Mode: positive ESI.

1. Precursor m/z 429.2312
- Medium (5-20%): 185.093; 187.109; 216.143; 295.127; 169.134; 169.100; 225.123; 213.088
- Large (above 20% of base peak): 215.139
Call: C19H33N4O7+; most likely C19H32N4O7 as [M+H]+. No structure assigned. Confidence 0.95. Retention 163 s.
Peak assignments: 215.139: C10H19N2O3+ | 213.088: C9H13N2O4+ | 187.109: C8H15N2O3+ | 185.093: C8H13N2O3+ | 169.134: C9H17N2O+
Ranked candidates for C19H32N4O7 [M+H]+: CC(C)C(N)C(=O)NC(CC(=O)O)C(=O)N1CCCC1C(=O)NC(C(=O)O)C(C)C (in silico), p=16% | other, p=84%

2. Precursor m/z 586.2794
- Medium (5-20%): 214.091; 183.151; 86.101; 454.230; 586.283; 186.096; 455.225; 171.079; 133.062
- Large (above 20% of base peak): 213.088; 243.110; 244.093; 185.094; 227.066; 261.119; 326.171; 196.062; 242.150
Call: C24H40N7O10+; most likely C24H39N7O10 as [M+H]+. No structure assigned. Likely class: Polypeptides. Confidence 0.97. Retention 124 s.
Peak assignments: 586.283: C24H40N7O10+ (precursor) | 454.230: C20H32N5O7+ (C4H8N2O3 lost) | 244.093: C9H14N3O5+ | 243.110: C9H15N4O4+ | 242.150: C9H18N6O2+• | 227.066: C7H9N5O4+• | 213.088: C9H13N2O4+ | 196.062: C10H6N5+ | 133.062: C4H9N2O3+
Ranked candidates for C24H39N7O10 [M+H]+: CC(C)CC(NC(=O)C1CCCN1C(=O)C(N)CC(=O)O)C(=O)NC(CCC(N)=O)C(=O)NC(CC(N)=O)C(=O)O (in silico), p=12% | other, p=88%

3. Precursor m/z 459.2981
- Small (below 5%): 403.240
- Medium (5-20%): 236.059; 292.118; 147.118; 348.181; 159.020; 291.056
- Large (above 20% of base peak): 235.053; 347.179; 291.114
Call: C28H44O3P+; most likely C28H43O3P as [M+H]+. No structure assigned. Confidence 0.90. Retention 580 s.
Peak assignments: 403.240: C24H36O3P+ (C4H8 lost) | 347.179: C20H28O3P+ (C8H16 lost) | 291.114: C16H20O3P+ (C12H24 lost) | 235.053: C12H12O3P+ | 147.118: C11H15+
Ranked candidates for C28H43O3P [M+H]+: bis(2,4-ditert-butylphenyl) hydrogen phosphite, CC(C)(C)c1ccc(OP(O)Oc2ccc(C(C)(C)C)cc2C(C)(C)C)c(C(C)(C)C)c1, p=49% | bis(3,5-ditert-butylphenyl) hydrogen phosphite, CC(C)(C)c1cc(OP(O)Oc2cc(C(C)(C)C)cc(C(C)(C)C)c2)cc(C(C)(C)C)c1, p=3% | bis(3,4-ditert-butylphenyl) hydrogen phosphite, CC(C)(C)c1ccc(OP(O)Oc2ccc(C(C)(C)C)c(C(C)(C)C)c2)cc1C(C)(C)C, p=3% | other, p=45%

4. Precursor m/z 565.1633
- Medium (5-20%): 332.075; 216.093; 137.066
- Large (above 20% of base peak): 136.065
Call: C20H26N10O8P+; most likely C20H25N10O8P as [M+H]+. No structure assigned. Likely class: Purine nucleotides. Confidence 0.97. Retention 144 s.
Peak assignments: 332.075: C12H10N7O5+
Ranked candidates for C20H25N10O8P [M+H]+: dApdA, Nc1ncnc2c1ncn2C1CC(O)C(COP(=O)(O)OC2CC(n3cnc4c(N)ncnc43)OC2CO)O1, p=26% | Nc1ncnc2c1ncn2C1CC(O)C(COP(=O)(O)OCC2OC(n3cnc4c(N)ncnc43)CC2O)O1, p=19% | other, p=55%

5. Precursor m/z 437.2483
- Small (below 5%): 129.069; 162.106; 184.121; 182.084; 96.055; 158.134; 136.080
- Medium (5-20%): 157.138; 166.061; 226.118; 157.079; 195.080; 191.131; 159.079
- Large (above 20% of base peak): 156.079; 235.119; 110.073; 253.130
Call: C20H33N6O5+; most likely C20H32N6O5 as [M+H]+. No structure assigned. Confidence 0.91. Retention 120 s.
Peak assignments: 253.130: C11H17N4O3+ (C9H16N2O2 lost) | 235.119: C11H15N4O2+ | 191.131: C10H15N4+ | 166.061: C7H8N3O2+
Ranked candidates for C20H32N6O5 [M+H]+: CCC(C)C(NC(=O)C(C)N)C(=O)N1CCCC1C(=O)NC(Cc1cnc[nH]1)C(=O)O (in silico), p=11% | CC(C)CC(NC(=O)C(C)N)C(=O)N1CCCC1C(=O)NC(Cc1cnc[nH]1)C(=O)O (in silico), p=7% | other, p=82%

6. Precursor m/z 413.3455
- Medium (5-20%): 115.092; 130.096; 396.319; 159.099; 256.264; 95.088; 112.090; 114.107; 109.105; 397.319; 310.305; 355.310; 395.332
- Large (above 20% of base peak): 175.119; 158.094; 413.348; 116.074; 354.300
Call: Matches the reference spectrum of C16:0 N-Acyl Arginine. Formula C22H44N4O3, ion [M+H]+, structure CCCCCCCCCCCCCCCC(=O)NC(CCCN=C(N)N)C(=O)O. The spectrum does not place double bonds or branches. Retention 401 s.
Peak assignments: 413.348: C22H45N4O3+ (precursor) | 256.264: C16H34NO+ (C6H11N3O2 lost) | 175.119: C6H15N4O2+

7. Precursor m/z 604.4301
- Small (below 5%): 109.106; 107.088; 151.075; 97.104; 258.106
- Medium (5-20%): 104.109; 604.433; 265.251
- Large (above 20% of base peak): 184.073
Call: LPC 24:2, C32H62NO7P, [M+H]+; lysophosphatidylcholine by its class-specific fragments. The chain is known only by its carbons and double bonds. Retention 495 s.
Peak assignments: 604.433: C32H63NO7P+ (precursor) | 184.073: C9H12O4+• | 151.075: C9H11O2+

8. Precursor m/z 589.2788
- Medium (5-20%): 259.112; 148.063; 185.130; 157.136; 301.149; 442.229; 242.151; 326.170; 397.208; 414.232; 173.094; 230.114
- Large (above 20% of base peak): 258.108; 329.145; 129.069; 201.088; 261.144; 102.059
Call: C24H41N6O11+; most likely C24H40N6O11 as [M+H]+. No structure assigned. Likely class: Carboxylic acids and derivatives. Confidence 0.96. Retention 163 s.
Peak assignments: 442.229: C18H36NO11+ (C6H5N5 lost) | 329.145: C12H25O10+ | 301.149: C7H21N6O7+ | 258.108: C8H14N6O4+• | 242.151: C11H20N3O3+ | 230.114: C9H16N3O4+ | 201.088: C8H13N2O4+ | 185.130: C9H17N2O2+ | 148.063: C6H6N5+

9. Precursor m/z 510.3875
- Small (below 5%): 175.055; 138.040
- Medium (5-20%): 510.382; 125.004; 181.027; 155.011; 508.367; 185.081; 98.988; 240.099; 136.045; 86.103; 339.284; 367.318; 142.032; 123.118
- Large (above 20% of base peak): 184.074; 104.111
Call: C26H57NO6P+; most likely C26H56NO6P as [M+H]+. No structure assigned. Likely class: Glycerophospholipids. Confidence 0.95. Retention 446 s.
Peak assignments: 240.099: C8H19NO5P+ | 184.074: C5H15NO4P+ | 181.027: C5H10O5P+ | 155.011: C3H8O5P+ | 123.118: C9H15+

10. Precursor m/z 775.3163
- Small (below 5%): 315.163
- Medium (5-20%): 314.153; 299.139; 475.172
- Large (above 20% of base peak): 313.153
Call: C40H47N4O12+; most likely C40H46N4O12 as [M+H]+. No structure assigned. Confidence 0.93. Retention 343 s.
Peak assignments: 475.172: C23H27N2O9+ | 313.153: C15H23NO6+• | 299.139: C17H19N2O3+

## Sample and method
Organism: Mus musculus
Acquired on: maXis 4G
Sample metadata: material: ileum; treatment: taurocholic acid gavage; extract: methanol-water (7:3)
Data set: Bile acids gavage experiment
